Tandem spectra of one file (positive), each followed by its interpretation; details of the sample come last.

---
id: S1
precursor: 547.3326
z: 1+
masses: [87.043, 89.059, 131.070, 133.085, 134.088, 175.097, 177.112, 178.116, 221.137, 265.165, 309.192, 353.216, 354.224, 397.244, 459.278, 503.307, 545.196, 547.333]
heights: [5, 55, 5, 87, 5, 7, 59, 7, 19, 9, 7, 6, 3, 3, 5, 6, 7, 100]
annotation: [null, "C4H9O2+", "C6H11O3+", "C6H13O3+", null, null, "C8H17O4+", null, "C10H21O5+", null, null, "C16H33O8+", null, null, "C20H43O11+ (loss of C4H8O2)", null, null, "C24H51O13+ precursor"]
Annotation: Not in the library, but it fragments like decaethylene glycol (OCCOCCOCCOCCOCCOCCOCCOCCOCCOCCO) offset by +88.0524 = +C4H8O2. Ion C24H51O13+, neutral C24H50O13. The scaffold is a hypothesis. Observed at 2.7 min.

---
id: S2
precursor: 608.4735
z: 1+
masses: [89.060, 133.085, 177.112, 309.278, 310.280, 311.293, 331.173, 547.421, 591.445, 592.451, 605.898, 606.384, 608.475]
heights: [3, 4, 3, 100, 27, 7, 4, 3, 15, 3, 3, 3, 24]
annotation: [null, null, null, "C20H37O2+", null, "C20H39O2+", null, null, "C32H63O9+ (loss of NH3)", null, null, null, "C32H66NO9+ precursor"]
Annotation: Likely formula C32H62O9 ([M+NH4]+, ion C32H66NO9+). Likely class: Fatty Acyls. Observed at 7.5 min.
Possible structures for C32H62O9 [M+NH4]+ (probability): CCCCCCCCC=CCCCCCCCC(=O)OCCOCCOCCOCCOCCOCCOCCO (in silico) 0.17; other 0.83

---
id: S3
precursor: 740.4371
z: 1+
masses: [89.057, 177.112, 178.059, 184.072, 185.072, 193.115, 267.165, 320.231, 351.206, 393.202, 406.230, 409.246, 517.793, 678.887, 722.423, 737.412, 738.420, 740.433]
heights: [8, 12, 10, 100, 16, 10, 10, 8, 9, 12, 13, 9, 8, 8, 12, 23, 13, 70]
annotation: [null, null, null, null, null, null, null, null, null, null, null, null, null, null, "C34H58FN9O5P+ (loss of H2O)", null, null, "C34H60FN9O6P+ precursor"]
Annotation: Formula only (level 4): C34H59FN9O6P, [M+H]+. Observed at 4.1 min.

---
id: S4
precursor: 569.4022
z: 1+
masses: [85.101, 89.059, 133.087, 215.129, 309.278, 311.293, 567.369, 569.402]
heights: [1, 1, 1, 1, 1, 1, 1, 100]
annotation: ["C6H13+", null, null, null, "C20H37O2+", "C20H39O2+", null, "C30H58NaO8+ precursor"]
Annotation: Likely formula C30H58O8 ([M+Na]+, ion C30H58NaO8+). Observed at 7.5 min.
Possible structures for C30H58O8 [M+Na]+ (probability): CCCCCCCCC=CCCCCCCCC(=O)OCCOCCOCCOCCOCCOCCO 0.49; other 0.51

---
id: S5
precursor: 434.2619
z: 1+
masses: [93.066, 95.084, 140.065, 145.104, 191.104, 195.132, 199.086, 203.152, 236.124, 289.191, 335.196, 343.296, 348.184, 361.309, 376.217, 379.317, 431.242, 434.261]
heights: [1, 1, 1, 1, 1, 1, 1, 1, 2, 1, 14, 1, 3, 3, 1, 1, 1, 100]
annotation: [null, null, null, null, "C10H16NaO2+", null, "C12H11N2O+", null, null, null, "C18H27N2O4+ (loss of C3H10NNaO)", null, null, null, "C18H31N3NaO4+ (loss of C3H6O)", null, null, "C21H37N3NaO5+ precursor"]
Annotation: Likely formula C21H37N3O5 ([M+Na]+, ion C21H37N3NaO5+). Likely class: Peptidomimetics. Another ion of the same compound would help confirm this. Observed at 5.1 min.

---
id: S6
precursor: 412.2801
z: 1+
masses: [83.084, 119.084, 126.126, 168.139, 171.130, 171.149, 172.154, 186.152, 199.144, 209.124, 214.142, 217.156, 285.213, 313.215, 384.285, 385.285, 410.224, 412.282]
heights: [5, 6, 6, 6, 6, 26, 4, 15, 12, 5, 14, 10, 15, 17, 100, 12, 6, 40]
annotation: [null, "C9H11+", null, null, null, "C9H19N2O+", null, null, "C10H19N2O2+", null, "C11H20NO3+", "C13H19N3+•", null, null, "C20H38N3O4+ (loss of CO)", null, null, "C21H38N3O5+ precursor"]
Annotation: Likely formula C21H37N3O5 ([M+H]+, ion C21H38N3O5+). Likely class: Peptidomimetics. Observed at 5.1 min.
